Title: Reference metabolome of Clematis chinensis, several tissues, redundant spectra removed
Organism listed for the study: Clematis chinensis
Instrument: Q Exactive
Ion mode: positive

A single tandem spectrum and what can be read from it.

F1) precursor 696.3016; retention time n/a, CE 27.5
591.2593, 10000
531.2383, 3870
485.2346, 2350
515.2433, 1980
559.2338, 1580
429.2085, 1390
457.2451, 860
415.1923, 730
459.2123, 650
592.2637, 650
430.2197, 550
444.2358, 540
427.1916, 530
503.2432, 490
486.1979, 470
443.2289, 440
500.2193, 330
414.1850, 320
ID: Unassigned.
